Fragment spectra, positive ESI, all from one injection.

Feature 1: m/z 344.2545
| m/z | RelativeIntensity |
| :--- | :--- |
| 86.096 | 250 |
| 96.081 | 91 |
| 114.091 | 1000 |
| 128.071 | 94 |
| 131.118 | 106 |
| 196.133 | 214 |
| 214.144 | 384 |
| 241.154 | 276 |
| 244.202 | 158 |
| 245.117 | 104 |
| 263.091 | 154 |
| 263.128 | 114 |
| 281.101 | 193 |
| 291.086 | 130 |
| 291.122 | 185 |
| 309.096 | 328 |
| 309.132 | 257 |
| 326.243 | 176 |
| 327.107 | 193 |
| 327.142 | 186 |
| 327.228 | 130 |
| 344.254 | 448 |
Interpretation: C17H34N3O4+; most likely C17H33N3O4 as [M+H]+. No structure assigned. Observed at 3.3 min.
Peak assignments: 86.096 C5H12N+; 96.081 C6H10N+; 114.091 C6H12NO+; 128.071 C6H10NO2+; 131.118 C6H15N2O+; 196.133 C11H18NO2+; 214.144 C11H20NO3+; 241.154 C12H21N2O3+; 244.202 C12H26N3O2+; 326.243 C17H32N3O3+ (H2O lost); 327.228 C17H31N2O4+ (NH3 lost); 344.254 C17H34N3O4+ (precursor)

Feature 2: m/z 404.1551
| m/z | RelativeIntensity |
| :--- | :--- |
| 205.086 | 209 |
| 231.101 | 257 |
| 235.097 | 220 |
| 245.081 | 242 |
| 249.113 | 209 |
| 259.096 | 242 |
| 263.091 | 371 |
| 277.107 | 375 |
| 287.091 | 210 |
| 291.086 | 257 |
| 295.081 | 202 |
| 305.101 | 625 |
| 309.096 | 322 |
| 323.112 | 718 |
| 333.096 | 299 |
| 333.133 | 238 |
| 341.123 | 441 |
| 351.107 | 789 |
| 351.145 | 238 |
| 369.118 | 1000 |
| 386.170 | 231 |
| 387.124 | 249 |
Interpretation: C17H26NO10+; most likely C17H22O10 as [M+NH4]+. No structure assigned. Observed at 3.4 min.
Peak assignments: 205.086 C12H13O3+; 231.101 C14H15O3+; 235.097 C13H15O4+; 245.081 C14H13O4+; 249.113 C14H17O4+; 259.096 C15H15O4+; 263.091 C14H15O5+; 277.107 C15H17O5+; 287.091 C16H15O5+; 291.086 C15H15O6+; 295.081 C14H15O7+; 305.101 C16H17O6+ (CH9NO4 lost); 309.096 C15H17O7+ (C2H9NO3 lost); 323.112 C16H19O7+ (CH7NO3 lost); 333.096 C17H17O7+ (H9NO3 lost); 341.123 C16H21O8+ (CH5NO2 lost); 351.107 C17H19O8+ (2 H2O + NH3 lost); 369.118 C17H21O9+ (H2O + NH3 lost)

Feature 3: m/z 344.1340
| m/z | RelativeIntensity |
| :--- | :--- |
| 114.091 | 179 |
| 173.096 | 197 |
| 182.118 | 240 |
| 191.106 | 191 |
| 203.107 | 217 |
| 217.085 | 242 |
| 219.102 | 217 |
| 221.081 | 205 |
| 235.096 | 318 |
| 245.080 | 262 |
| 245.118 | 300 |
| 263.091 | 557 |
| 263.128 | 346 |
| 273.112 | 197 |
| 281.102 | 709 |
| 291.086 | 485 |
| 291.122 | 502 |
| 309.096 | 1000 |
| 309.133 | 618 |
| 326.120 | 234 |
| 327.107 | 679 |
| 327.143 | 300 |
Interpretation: The ion is C15H22NO8+. Observed at 3.4 min.
Peak assignments: 173.096 C12H13O+; 182.118 C10H16NO2+; 191.106 C12H15O2+; 203.107 C13H15O2+; 217.085 C13H13O3+; 219.102 C13H15O3+; 221.081 C12H13O4+; 235.096 C13H15O4+; 245.080 C14H13O4+ (CH9NO4 lost); 263.091 C14H15O5+ (CH7NO3 lost); 281.102 C14H17O6+ (CH5NO2 lost); 291.086 C15H15O6+ (2 H2O + NH3 lost); 309.096 C15H17O7+ (H2O + NH3 lost); 327.107 C15H19O8+ (NH3 lost)

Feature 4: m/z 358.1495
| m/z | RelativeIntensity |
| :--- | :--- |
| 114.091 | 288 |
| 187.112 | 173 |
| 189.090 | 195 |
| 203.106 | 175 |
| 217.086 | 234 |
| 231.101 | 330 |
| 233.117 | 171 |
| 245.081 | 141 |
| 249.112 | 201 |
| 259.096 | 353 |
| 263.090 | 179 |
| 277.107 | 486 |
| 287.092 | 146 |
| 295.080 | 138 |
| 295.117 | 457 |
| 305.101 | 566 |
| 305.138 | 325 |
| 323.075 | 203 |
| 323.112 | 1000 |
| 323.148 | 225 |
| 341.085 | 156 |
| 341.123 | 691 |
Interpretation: The ion is C16H24NO8+. Observed at 3.4 min.
Peak assignments: 187.112 C13H15O+; 189.090 C12H13O2+; 203.106 C13H15O2+; 217.086 C13H13O3+; 231.101 C14H15O3+; 233.117 C14H17O3+; 245.081 C14H13O4+; 249.112 C14H17O4+; 259.096 C15H15O4+ (CH9NO4 lost); 263.090 C14H15O5+ (C2H9NO3 lost); 277.107 C15H17O5+ (CH7NO3 lost); 287.092 C16H15O5+ (H9NO3 lost); 295.080 C14H15O7+ (C2H9NO lost); 295.117 C15H19O6+ (CH5NO2 lost); 305.101 C16H17O6+ (2 H2O + NH3 lost); 323.112 C16H19O7+ (H2O + NH3 lost); 341.123 C16H21O8+ (NH3 lost)

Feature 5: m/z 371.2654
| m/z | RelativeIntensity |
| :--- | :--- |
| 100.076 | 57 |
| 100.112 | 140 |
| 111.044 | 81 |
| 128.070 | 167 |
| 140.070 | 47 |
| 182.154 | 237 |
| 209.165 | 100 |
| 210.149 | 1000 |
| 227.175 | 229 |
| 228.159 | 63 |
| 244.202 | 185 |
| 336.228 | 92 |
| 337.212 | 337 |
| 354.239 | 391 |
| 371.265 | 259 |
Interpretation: The ion is C18H35N4O4+. Observed at 3.4 min.
Peak assignments: 100.076 C5H10NO+; 100.112 C6H14N+; 111.044 C6H7O2+; 128.070 C6H10NO2+; 140.070 C7H10NO2+; 182.154 C11H20NO+; 209.165 C12H21N2O+; 210.149 C12H20NO2+; 227.175 C12H23N2O2+; 228.159 C12H22NO3+; 244.202 C12H26N3O2+; 336.228 C18H30N3O3+ (H2O + NH3 lost); 354.239 C18H32N3O4+ (NH3 lost); 371.265 C18H35N4O4+ (precursor)

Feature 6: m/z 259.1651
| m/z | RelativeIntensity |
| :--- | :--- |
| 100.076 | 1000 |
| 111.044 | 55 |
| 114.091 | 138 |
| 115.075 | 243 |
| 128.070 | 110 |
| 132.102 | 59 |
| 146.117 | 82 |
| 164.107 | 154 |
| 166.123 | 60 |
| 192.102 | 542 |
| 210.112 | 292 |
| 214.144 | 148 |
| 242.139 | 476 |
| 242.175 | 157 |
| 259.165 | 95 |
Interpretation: C12H23N2O4+; most likely C12H22N2O4 as [M+H]+. No structure assigned. Observed at 3.4 min.
Peak assignments: 100.076 C5H10NO+; 111.044 C6H7O2+; 114.091 C6H12NO+; 115.075 C6H11O2+; 128.070 C6H10NO2+; 132.102 C6H14NO2+; 146.117 C7H16NO2+; 164.107 C10H14NO+ (C2H9NO3 lost); 166.123 C10H16NO+ (C2H7NO3 lost); 192.102 C11H14NO2+ (CH9NO2 lost); 210.112 C11H16NO3+ (CH7NO lost); 214.144 C11H20NO3+ (CH3NO lost); 242.139 C12H20NO4+ (NH3 lost); 259.165 C12H23N2O4+ (precursor)

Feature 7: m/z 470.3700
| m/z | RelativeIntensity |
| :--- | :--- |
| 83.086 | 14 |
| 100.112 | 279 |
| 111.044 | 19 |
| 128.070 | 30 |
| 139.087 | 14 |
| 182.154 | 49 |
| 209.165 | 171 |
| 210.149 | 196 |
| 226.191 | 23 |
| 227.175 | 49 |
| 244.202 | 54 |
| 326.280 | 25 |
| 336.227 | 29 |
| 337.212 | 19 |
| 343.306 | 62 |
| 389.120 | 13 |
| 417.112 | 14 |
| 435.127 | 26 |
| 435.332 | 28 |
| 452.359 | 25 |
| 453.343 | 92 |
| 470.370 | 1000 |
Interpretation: C24H48N5O4+; most likely C24H47N5O4 as [M+H]+. No structure assigned. Observed at 3.5 min.
Peak assignments: 83.086 C6H11+; 100.112 C6H14N+; 111.044 C6H7O2+; 128.070 C6H10NO2+; 139.087 C7H11N2O+; 182.154 C11H20NO+; 209.165 C12H21N2O+; 210.149 C12H20NO2+; 226.191 C12H24N3O+; 227.175 C12H23N2O2+; 244.202 C12H26N3O2+; 326.280 C18H36N3O2+; 343.306 C18H39N4O2+; 435.332 C24H43N4O3+ (H2O + NH3 lost); 452.359 C24H46N5O3+ (H2O lost); 453.343 C24H45N4O4+ (NH3 lost); 470.370 C24H48N5O4+ (precursor)

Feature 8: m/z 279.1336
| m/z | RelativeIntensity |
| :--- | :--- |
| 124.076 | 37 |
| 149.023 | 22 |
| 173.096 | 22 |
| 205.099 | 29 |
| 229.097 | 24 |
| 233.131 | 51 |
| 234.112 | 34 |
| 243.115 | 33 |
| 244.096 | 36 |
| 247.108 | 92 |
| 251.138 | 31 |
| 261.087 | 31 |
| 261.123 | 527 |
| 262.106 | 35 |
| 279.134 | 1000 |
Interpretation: The ion is C14H19N2O4+. Observed at 3.6 min.
Peak assignments: 124.076 C7H10NO+; 149.023 C8H5O3+; 173.096 C12H13O+; 229.097 C13H13N2O2+ (CH6O2 lost); 234.112 C13H16NO3+ (CH3NO lost); 244.096 C14H14NO3+ (H2O + NH3 lost); 247.108 C13H15N2O3+ (CH4O lost); 251.138 C13H19N2O3+ (CO lost); 261.123 C14H17N2O3+ (H2O lost); 262.106 C14H16NO4+ (NH3 lost); 279.134 C14H19N2O4+ (precursor)

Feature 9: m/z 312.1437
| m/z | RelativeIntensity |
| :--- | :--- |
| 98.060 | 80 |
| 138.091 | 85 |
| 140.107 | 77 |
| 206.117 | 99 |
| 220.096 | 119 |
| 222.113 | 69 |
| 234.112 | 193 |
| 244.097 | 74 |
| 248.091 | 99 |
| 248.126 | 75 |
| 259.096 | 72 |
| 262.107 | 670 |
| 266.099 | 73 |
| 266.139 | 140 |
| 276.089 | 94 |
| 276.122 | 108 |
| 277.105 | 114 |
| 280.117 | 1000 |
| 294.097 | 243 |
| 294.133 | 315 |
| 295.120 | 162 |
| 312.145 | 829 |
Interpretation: C15H22NO6+; most likely C15H21NO6 as [M+H]+. No structure assigned. Observed at 3.6 min.
Peak assignments: 98.060 C5H8NO+; 138.091 C8H12NO+; 140.107 C8H14NO+; 206.117 C12H16NO2+; 220.096 C12H14NO3+ (C3H8O3 lost); 222.113 C12H16NO3+ (C3H6O3 lost); 234.112 C13H16NO3+ (C2H6O3 lost); 244.097 C14H14NO3+ (CH8O3 lost); 248.091 C13H14NO4+ (C2H8O2 lost); 259.096 C15H15O4+ (2 H2O + NH3 lost); 262.107 C14H16NO4+ (CH6O2 lost); 266.139 C14H20NO4+ (CH2O2 lost); 276.122 C15H18NO4+ (2 H2O lost); 280.117 C14H18NO5+ (CH4O lost); 294.133 C15H20NO5+ (H2O lost); 312.145 C15H22NO6+ (precursor)

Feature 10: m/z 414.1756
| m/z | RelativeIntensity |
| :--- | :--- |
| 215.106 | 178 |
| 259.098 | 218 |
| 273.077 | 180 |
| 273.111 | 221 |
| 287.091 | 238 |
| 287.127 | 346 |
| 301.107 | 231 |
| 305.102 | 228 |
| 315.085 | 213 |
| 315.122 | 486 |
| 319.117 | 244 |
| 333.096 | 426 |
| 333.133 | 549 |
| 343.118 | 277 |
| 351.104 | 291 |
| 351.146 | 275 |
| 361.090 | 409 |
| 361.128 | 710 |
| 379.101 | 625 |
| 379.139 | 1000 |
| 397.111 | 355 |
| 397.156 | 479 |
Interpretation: C19H28NO9+; most likely C19H24O9 as [M+NH4]+. No structure assigned. Observed at 3.6 min.
Peak assignments: 215.106 C14H15O2+; 273.111 C16H17O4+; 287.091 C16H15O5+; 287.127 C17H19O4+; 301.107 C17H17O5+; 305.102 C16H17O6+; 315.085 C17H15O6+ (C2H13NO3 lost); 315.122 C18H19O5+ (CH9NO4 lost); 319.117 C17H19O6+ (C2H9NO3 lost); 333.096 C17H17O7+ (C2H11NO2 lost); 333.133 C18H21O6+ (CH7NO3 lost); 343.118 C19H19O6+ (H9NO3 lost); 361.128 C19H21O7+ (2 H2O + NH3 lost); 379.139 C19H23O8+ (H2O + NH3 lost)

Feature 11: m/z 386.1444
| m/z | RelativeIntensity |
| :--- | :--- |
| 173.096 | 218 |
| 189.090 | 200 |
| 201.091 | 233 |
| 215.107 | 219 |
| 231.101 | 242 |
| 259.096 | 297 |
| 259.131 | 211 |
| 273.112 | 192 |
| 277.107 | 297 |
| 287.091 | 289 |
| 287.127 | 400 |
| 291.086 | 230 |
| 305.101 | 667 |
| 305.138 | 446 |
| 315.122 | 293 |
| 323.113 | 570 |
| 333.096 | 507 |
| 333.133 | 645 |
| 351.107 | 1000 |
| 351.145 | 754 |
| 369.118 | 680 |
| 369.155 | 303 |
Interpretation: C17H24NO9+; most likely C17H20O9 as [M+NH4]+. No structure assigned. Observed at 3.7 min.
Peak assignments: 173.096 C12H13O+; 189.090 C12H13O2+; 201.091 C13H13O2+; 215.107 C14H15O2+; 231.101 C14H15O3+; 259.096 C15H15O4+; 273.112 C16H17O4+; 277.107 C15H17O5+; 287.091 C16H15O5+ (CH9NO4 lost); 291.086 C15H15O6+ (C2H9NO3 lost); 305.101 C16H17O6+ (CH7NO3 lost); 323.113 C16H19O7+ (CH5NO2 lost); 333.096 C17H17O7+ (2 H2O + NH3 lost); 351.107 C17H19O8+ (H2O + NH3 lost); 369.118 C17H21O9+ (NH3 lost)

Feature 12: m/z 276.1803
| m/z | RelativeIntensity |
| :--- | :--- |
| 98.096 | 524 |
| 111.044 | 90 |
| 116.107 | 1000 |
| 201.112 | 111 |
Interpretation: C13H26NO5+; most likely C13H25NO5 as [M+H]+. No structure assigned. Observed at 3.7 min.
Peak assignments: 98.096 C6H12N+; 111.044 C6H7O2+; 116.107 C6H14NO+; 201.112 C10H17O4+ (C3H9NO lost)

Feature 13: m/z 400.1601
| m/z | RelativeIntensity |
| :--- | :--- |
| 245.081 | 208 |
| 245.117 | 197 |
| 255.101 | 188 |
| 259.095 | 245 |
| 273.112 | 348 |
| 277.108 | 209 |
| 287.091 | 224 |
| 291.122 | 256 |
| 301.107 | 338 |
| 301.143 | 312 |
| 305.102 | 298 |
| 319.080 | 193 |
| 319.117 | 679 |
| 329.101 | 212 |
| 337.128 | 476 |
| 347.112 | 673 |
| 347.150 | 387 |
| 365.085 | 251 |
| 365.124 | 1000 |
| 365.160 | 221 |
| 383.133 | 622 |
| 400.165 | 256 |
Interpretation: C18H26NO9+; most likely C18H22O9 as [M+NH4]+. No structure assigned. Observed at 3.7 min.
Peak assignments: 245.117 C15H17O3+; 255.101 C16H15O3+; 273.112 C16H17O4+; 277.108 C15H17O5+; 287.091 C16H15O5+; 291.122 C16H19O5+; 301.107 C17H17O5+ (CH9NO4 lost); 305.102 C16H17O6+ (C2H9NO3 lost); 319.080 C16H15O7+ (C2H11NO2 lost); 319.117 C17H19O6+ (CH7NO3 lost); 329.101 C18H17O6+ (H9NO3 lost); 337.128 C17H21O7+ (CH5NO2 lost); 347.112 C18H19O7+ (2 H2O + NH3 lost); 365.124 C18H21O8+ (H2O + NH3 lost); 383.133 C18H23O9+ (NH3 lost)

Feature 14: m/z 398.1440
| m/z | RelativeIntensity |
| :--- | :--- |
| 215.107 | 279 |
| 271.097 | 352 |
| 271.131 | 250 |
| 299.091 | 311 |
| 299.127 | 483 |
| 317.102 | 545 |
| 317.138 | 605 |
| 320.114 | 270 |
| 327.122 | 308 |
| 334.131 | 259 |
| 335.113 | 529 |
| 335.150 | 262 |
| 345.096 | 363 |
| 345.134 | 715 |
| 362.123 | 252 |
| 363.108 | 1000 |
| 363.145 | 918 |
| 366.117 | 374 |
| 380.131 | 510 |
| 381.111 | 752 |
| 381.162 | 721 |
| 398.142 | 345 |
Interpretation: The ion is C18H24NO9+. Observed at 3.7 min.
Peak assignments: 215.107 C14H15O2+; 271.097 C16H15O4+; 299.091 C17H15O5+ (CH9NO4 lost); 317.102 C17H17O6+ (CH7NO3 lost); 320.114 C16H18NO6+ (C2H6O3 lost); 335.113 C17H19O7+ (CH5NO2 lost); 345.096 C18H17O7+ (2 H2O + NH3 lost); 362.123 C18H20NO7+ (2 H2O lost); 363.108 C18H19O8+ (H2O + NH3 lost); 366.117 C17H20NO8+ (CH4O lost); 398.142 C18H24NO9+ (precursor)

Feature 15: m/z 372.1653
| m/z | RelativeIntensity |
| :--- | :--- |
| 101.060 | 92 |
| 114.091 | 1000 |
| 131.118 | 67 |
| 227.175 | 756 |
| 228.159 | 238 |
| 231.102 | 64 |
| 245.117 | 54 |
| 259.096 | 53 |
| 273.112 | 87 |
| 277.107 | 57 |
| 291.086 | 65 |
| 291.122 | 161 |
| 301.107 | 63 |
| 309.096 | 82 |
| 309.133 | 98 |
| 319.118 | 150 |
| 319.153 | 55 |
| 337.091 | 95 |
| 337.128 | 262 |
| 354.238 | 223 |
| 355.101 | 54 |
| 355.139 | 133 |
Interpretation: The ion is C17H26NO8+. Observed at 3.7 min.
Peak assignments: 101.060 C5H9O2+; 228.159 C12H22NO3+; 231.102 C14H15O3+; 245.117 C15H17O3+; 259.096 C15H15O4+; 273.112 C16H17O4+ (CH9NO4 lost); 277.107 C15H17O5+ (C2H9NO3 lost); 291.086 C15H15O6+ (C2H11NO2 lost); 291.122 C16H19O5+ (CH7NO3 lost); 301.107 C17H17O5+ (H9NO3 lost); 309.096 C15H17O7+ (C2H9NO lost); 309.133 C16H21O6+ (CH5NO2 lost); 319.118 C17H19O6+ (2 H2O + NH3 lost); 337.128 C17H21O7+ (H2O + NH3 lost); 355.139 C17H23O8+ (NH3 lost)

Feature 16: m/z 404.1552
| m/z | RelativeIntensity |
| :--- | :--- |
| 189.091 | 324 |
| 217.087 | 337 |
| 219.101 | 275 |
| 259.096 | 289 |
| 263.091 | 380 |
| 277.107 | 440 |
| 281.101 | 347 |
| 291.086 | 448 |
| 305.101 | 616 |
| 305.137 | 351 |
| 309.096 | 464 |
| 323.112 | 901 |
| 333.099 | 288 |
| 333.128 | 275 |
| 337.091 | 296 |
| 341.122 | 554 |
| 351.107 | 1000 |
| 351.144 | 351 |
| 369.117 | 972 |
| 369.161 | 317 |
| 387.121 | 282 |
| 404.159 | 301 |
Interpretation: C17H26NO10+; most likely C17H22O10 as [M+NH4]+. No structure assigned. Observed at 3.7 min.
Peak assignments: 189.091 C12H13O2+; 217.087 C13H13O3+; 219.101 C13H15O3+; 259.096 C15H15O4+; 263.091 C14H15O5+; 277.107 C15H17O5+; 281.101 C14H17O6+; 291.086 C15H15O6+; 305.101 C16H17O6+ (CH9NO4 lost); 309.096 C15H17O7+ (C2H9NO3 lost); 323.112 C16H19O7+ (CH7NO3 lost); 337.091 C16H17O8+ (CH9NO2 lost); 341.122 C16H21O8+ (CH5NO2 lost); 351.107 C17H19O8+ (2 H2O + NH3 lost); 369.117 C17H21O9+ (H2O + NH3 lost); 404.159 C17H26NO10+ (precursor)

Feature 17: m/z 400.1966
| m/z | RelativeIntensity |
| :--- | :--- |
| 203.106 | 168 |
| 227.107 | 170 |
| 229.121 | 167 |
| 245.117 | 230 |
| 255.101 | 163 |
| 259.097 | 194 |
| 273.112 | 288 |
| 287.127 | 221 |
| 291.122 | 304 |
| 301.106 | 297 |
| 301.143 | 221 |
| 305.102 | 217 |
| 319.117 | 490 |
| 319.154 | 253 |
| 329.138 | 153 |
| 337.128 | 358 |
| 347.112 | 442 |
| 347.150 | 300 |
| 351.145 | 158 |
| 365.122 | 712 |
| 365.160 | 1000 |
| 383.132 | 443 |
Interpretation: C19H30NO8+; most likely C19H26O8 as [M+NH4]+. No structure assigned. Observed at 3.8 min.
Peak assignments: 203.106 C13H15O2+; 255.101 C16H15O3+; 273.112 C16H17O4+; 287.127 C17H19O4+; 291.122 C16H19O5+; 301.106 C17H17O5+ (C2H13NO3 lost); 301.143 C18H21O4+ (CH9NO4 lost); 305.102 C16H17O6+ (C3H13NO2 lost); 319.117 C17H19O6+ (C2H11NO2 lost); 319.154 C18H23O5+ (CH7NO3 lost); 329.138 C19H21O5+ (H9NO3 lost); 337.128 C17H21O7+ (C2H9NO lost); 347.150 C19H23O6+ (2 H2O + NH3 lost); 351.145 C18H23O7+ (CH7NO lost); 365.160 C19H25O7+ (H2O + NH3 lost)

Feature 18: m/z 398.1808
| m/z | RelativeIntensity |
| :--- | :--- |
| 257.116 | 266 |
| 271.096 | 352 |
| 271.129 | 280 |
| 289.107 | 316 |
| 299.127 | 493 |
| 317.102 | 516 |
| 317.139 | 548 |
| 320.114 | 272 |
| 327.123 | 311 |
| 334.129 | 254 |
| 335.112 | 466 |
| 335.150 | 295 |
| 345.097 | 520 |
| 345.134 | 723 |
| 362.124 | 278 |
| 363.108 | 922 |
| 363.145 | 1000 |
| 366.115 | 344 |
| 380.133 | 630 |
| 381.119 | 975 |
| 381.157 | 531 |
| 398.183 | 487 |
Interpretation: The ion is C19H28NO8+. Observed at 3.8 min.
Peak assignments: 257.116 C16H17O3+; 271.096 C16H15O4+; 289.107 C16H17O5+; 299.127 C18H19O4+ (CH9NO4 lost); 317.102 C17H17O6+ (C2H11NO2 lost); 317.139 C18H21O5+ (CH7NO3 lost); 320.114 C16H18NO6+ (C3H10O2 lost); 327.123 C19H19O5+ (H9NO3 lost); 334.129 C17H20NO6+ (C2H8O2 lost); 335.112 C17H19O7+ (C2H9NO lost); 335.150 C18H23O6+ (CH5NO2 lost); 345.134 C19H21O6+ (2 H2O + NH3 lost); 363.145 C19H23O7+ (H2O + NH3 lost); 398.183 C19H28NO8+ (precursor)

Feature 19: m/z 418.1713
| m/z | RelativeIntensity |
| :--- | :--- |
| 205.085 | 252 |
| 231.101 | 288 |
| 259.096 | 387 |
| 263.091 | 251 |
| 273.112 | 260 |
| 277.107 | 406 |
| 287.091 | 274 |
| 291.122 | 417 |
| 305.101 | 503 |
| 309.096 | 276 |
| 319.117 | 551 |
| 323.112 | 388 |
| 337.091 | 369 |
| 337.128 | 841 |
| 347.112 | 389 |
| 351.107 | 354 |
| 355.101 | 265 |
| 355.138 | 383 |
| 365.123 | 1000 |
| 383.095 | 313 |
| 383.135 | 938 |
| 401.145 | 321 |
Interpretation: C18H28NO10+; most likely C18H24O10 as [M+NH4]+. No structure assigned. Observed at 3.9 min.
Peak assignments: 205.085 C12H13O3+; 259.096 C15H15O4+; 273.112 C16H17O4+; 277.107 C15H17O5+; 287.091 C16H15O5+; 291.122 C16H19O5+; 305.101 C16H17O6+; 309.096 C15H17O7+; 319.117 C17H19O6+ (CH9NO4 lost); 323.112 C16H19O7+ (C2H9NO3 lost); 337.091 C16H17O8+ (C2H11NO2 lost); 337.128 C17H21O7+ (CH7NO3 lost); 347.112 C18H19O7+ (H9NO3 lost); 351.107 C17H19O8+ (CH9NO2 lost); 355.101 C16H19O9+ (C2H9NO lost); 355.138 C17H23O8+ (CH5NO2 lost); 365.123 C18H21O8+ (2 H2O + NH3 lost); 383.135 C18H23O9+ (H2O + NH3 lost); 401.145 C18H25O10+ (NH3 lost)

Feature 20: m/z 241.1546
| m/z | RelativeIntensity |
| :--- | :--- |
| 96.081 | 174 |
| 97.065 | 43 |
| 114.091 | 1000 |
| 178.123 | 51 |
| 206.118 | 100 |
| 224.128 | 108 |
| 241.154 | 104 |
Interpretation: The ion is C12H21N2O3+. Observed at 3.9 min.
Peak assignments: 96.081 C6H10N+; 97.065 C6H9O+; 114.091 C6H12NO+; 178.123 C11H16NO+ (CH5NO2 lost); 206.118 C12H16NO2+ (H2O + NH3 lost); 224.128 C12H18NO3+ (NH3 lost); 241.154 C12H21N2O3+ (precursor)

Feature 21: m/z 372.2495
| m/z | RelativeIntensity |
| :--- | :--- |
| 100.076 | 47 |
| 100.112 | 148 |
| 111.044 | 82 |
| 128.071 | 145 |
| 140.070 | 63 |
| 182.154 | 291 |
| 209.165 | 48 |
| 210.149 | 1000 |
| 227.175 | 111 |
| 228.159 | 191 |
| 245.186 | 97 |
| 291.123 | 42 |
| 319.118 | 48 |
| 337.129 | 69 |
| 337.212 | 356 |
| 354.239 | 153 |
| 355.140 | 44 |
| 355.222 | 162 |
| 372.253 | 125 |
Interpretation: C18H34N3O5+; most likely C18H33N3O5 as [M+H]+. No structure assigned. Likely class: Fatty Acyls. Observed at 4.0 min.
Peak assignments: 100.076 C5H10NO+; 100.112 C6H14N+; 111.044 C6H7O2+; 128.071 C6H10NO2+; 140.070 C7H10NO2+; 182.154 C11H20NO+; 209.165 C12H21N2O+; 210.149 C12H20NO2+; 227.175 C12H23N2O2+; 228.159 C12H22NO3+; 245.186 C12H25N2O3+; 337.212 C18H29N2O4+ (H2O + NH3 lost); 354.239 C18H32N3O4+ (H2O lost); 355.222 C18H31N2O5+ (NH3 lost); 372.253 C18H34N3O5+ (precursor)

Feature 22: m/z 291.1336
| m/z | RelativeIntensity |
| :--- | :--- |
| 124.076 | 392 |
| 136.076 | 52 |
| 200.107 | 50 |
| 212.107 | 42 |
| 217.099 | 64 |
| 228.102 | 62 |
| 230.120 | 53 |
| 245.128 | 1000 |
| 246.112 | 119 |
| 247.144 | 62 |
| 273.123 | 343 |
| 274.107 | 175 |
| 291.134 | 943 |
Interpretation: The ion is C15H19N2O4+. Observed at 4.0 min.
Peak assignments: 124.076 C7H10NO+; 136.076 C8H10NO+; 200.107 C13H14NO+ (C2H5NO3 lost); 212.107 C14H14NO+ (CH5NO3 lost); 228.102 C14H14NO2+ (CH5NO2 lost); 245.128 C14H17N2O2+ (CH2O2 lost); 246.112 C14H16NO3+ (CH3NO lost); 247.144 C14H19N2O2+ (CO2 lost); 273.123 C15H17N2O3+ (H2O lost); 274.107 C15H16NO4+ (NH3 lost); 291.134 C15H19N2O4+ (precursor)

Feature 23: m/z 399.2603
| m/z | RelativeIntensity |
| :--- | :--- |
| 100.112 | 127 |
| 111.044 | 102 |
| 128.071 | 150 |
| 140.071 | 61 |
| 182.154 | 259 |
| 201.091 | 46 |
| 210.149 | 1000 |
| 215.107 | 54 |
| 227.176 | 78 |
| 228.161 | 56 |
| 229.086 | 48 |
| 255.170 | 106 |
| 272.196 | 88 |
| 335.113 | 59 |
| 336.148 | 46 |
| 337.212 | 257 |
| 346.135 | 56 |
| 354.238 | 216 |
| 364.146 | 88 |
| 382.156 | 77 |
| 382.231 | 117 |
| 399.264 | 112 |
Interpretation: C19H35N4O5+; most likely C19H34N4O5 as [M+H]+. No structure assigned. Likely class: Carboxylic acids and derivatives. Observed at 4.0 min.
Peak assignments: 100.112 C6H14N+; 111.044 C6H7O2+; 128.071 C6H10NO2+; 140.071 C7H10NO2+; 182.154 C11H20NO+; 201.091 C13H13O2+; 210.149 C12H20NO2+; 215.107 C14H15O2+; 227.176 C12H23N2O2+; 228.161 C12H22NO3+; 255.170 C13H23N2O3+; 272.196 C13H26N3O3+; 337.212 C18H29N2O4+ (CH6N2O lost); 354.238 C18H32N3O4+ (CH3NO lost); 399.264 C19H35N4O5+ (precursor)

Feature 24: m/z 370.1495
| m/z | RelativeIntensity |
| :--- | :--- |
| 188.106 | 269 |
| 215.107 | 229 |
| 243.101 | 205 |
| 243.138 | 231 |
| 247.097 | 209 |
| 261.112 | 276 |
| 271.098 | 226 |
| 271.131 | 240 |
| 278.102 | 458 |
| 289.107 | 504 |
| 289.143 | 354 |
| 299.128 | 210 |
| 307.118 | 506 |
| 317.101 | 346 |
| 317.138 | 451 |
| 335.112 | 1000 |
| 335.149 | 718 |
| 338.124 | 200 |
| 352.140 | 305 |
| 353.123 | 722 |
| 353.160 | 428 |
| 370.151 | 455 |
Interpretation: The ion is C17H24NO8+. Observed at 4.1 min.
Peak assignments: 188.106 C12H14NO+; 215.107 C14H15O2+; 243.101 C15H15O3+; 243.138 C16H19O2+; 247.097 C14H15O4+; 261.112 C15H17O4+; 271.098 C16H15O4+ (CH9NO4 lost); 278.102 C14H16NO5+ (C3H8O3 lost); 289.107 C16H17O5+ (CH7NO3 lost); 307.118 C16H19O6+ (CH5NO2 lost); 317.101 C17H17O6+ (2 H2O + NH3 lost); 335.112 C17H19O7+ (H2O + NH3 lost); 338.124 C16H20NO7+ (CH4O lost); 352.140 C17H22NO7+ (H2O lost); 353.123 C17H21O8+ (NH3 lost); 370.151 C17H24NO8+ (precursor)

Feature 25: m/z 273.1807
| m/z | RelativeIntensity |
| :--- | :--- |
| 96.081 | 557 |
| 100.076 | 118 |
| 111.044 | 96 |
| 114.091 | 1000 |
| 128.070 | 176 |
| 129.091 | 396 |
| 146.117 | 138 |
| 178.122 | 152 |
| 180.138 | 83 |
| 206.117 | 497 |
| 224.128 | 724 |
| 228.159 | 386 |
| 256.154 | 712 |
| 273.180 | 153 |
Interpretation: C13H25N2O4+; most likely C13H24N2O4 as [M+H]+. No structure assigned. Likely class: Fatty Acyls. Observed at 4.2 min.
Peak assignments: 96.081 C6H10N+; 100.076 C5H10NO+; 111.044 C6H7O2+; 114.091 C6H12NO+; 128.070 C6H10NO2+; 129.091 C7H13O2+; 146.117 C7H16NO2+; 178.122 C11H16NO+ (C2H9NO3 lost); 180.138 C11H18NO+ (C2H7NO3 lost); 206.117 C12H16NO2+ (CH9NO2 lost); 224.128 C12H18NO3+ (CH7NO lost); 228.159 C12H22NO3+ (CH3NO lost); 256.154 C13H22NO4+ (NH3 lost); 273.180 C13H25N2O4+ (precursor)
Ranked candidates for C13H24N2O4 [M+H]+: COC(=O)CCCCCNC(=O)CCCCC(N)=O (in silico), p=0.19; other, p=0.81

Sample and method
Source given for the study: environmental samples
Acquired on: Q Exactive
Study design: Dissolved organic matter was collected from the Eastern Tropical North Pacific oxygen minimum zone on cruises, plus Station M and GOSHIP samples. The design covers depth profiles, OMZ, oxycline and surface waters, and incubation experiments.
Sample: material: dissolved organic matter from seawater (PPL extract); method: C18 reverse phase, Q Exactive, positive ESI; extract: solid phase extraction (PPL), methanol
Dataset: Lab ETNP 2017 and 2018
